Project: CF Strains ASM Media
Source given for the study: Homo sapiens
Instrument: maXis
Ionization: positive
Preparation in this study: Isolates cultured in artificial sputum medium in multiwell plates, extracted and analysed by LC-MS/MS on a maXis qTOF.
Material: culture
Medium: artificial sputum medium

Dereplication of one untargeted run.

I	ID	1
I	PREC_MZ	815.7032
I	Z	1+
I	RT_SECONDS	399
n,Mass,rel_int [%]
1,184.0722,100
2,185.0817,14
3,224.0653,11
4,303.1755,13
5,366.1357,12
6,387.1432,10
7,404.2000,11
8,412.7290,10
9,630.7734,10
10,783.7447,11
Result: sphingomyelin; SM 42:1;O2; C47H95N2O6P; [M+H]+. Sum composition; the individual chains are not resolved.
Annotated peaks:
  184.0722 C5H15NO4P+

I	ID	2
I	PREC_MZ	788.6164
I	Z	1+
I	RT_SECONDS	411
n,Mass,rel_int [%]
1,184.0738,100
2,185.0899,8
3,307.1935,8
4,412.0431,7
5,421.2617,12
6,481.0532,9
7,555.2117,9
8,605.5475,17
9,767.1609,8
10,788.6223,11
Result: phosphatidylcholine; PC 36:1; C44H86NO8P; [M+H]+. Only the total of carbons and double bonds is known.
Annotated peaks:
  788.6223 C44H87NO8P+ precursor
  184.0738 C5H15NO4P+

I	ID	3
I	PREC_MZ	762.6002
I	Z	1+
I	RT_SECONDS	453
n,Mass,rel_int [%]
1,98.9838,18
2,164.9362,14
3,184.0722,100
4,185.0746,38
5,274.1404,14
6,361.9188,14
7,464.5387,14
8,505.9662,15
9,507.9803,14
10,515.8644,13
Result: Level 3: PC 34:0 | C42H84NO8P | [M+H]+. Only the total of carbons and double bonds is known.
Annotated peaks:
  274.1404 C9H25NO6P+
  184.0722 C5H15NO4P+
  98.9838 H4O4P+

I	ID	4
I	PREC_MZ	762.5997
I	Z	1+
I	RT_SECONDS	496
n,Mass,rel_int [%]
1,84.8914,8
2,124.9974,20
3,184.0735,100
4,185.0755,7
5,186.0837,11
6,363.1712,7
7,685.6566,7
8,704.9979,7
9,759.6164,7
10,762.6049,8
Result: PC 34:0, C42H84NO8P, [M+H]+; phosphatidylcholine by its class-specific fragments. Sum composition; the individual chains are not resolved.
Annotated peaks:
  762.6049 C42H85NO8P+ precursor
  363.1712 C20H28O4P+
  184.0735 C5H15NO4P+

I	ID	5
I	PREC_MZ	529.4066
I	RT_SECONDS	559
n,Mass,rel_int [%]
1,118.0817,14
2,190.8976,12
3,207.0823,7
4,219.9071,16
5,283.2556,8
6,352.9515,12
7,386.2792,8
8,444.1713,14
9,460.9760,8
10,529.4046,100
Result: No confident match or formula.

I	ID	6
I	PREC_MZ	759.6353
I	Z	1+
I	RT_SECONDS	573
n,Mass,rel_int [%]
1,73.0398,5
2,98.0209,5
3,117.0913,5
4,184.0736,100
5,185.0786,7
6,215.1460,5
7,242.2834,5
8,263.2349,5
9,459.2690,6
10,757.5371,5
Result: Level 3: SM 38:1;O2 | C43H87N2O6P | [M+H]+. Sum composition; the individual chains are not resolved.
Annotated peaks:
  242.2834 C16H36N+
  184.0736 C5H15NO4P+
  117.0913 C6H13O2+
  73.0398 C2H5N2O+

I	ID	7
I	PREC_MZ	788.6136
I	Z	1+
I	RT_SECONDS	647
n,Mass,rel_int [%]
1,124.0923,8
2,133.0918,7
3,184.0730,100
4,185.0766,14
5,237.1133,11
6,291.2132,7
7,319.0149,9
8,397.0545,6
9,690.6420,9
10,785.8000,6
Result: PC 36:1, C44H86NO8P, [M+H]+; phosphatidylcholine by its class-specific fragments. Only the total of carbons and double bonds is known.
Annotated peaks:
  690.6420 C44H84NO4+ (loss of H3PO4)
  291.2132 C22H27+
  237.1133 C13H17O4+
  184.0730 C5H15NO4P+

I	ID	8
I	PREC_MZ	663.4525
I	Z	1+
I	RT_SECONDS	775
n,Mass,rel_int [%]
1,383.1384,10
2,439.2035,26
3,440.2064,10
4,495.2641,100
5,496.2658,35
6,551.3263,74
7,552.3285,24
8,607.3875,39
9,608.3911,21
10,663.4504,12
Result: Putatively Tris(2,4-di-tert-butylphenyl)phosphate (C42H63O4P, [M+H]+): CC(C)(C)c1ccc(OP(=O)(Oc2ccc(C(C)(C)C)cc2C(C)(C)C)Oc2ccc(C(C)(C)C)cc2C(C)(C)C)c(C(C)(C)C)c1.
Annotated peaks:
  663.4504 C42H64O4P+ precursor
  607.3875 C38H56O4P+ (loss of C4H8)
  551.3263 C34H48O4P+
  495.2641 C30H40O4P+
  439.2035 C26H32O4P+
  383.1384 C22H24O4P+

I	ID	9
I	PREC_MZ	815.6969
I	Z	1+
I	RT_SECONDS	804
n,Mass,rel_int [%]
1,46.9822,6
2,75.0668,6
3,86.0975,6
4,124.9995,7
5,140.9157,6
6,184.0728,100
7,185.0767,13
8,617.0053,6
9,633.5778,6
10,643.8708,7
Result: SM 42:1;O2, C47H95N2O6P, [M+H]+; sphingomyelin by its class-specific fragments. Sum composition; the individual chains are not resolved.
Annotated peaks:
  184.0728 C5H15NO4P+
  86.0975 C5H12N+
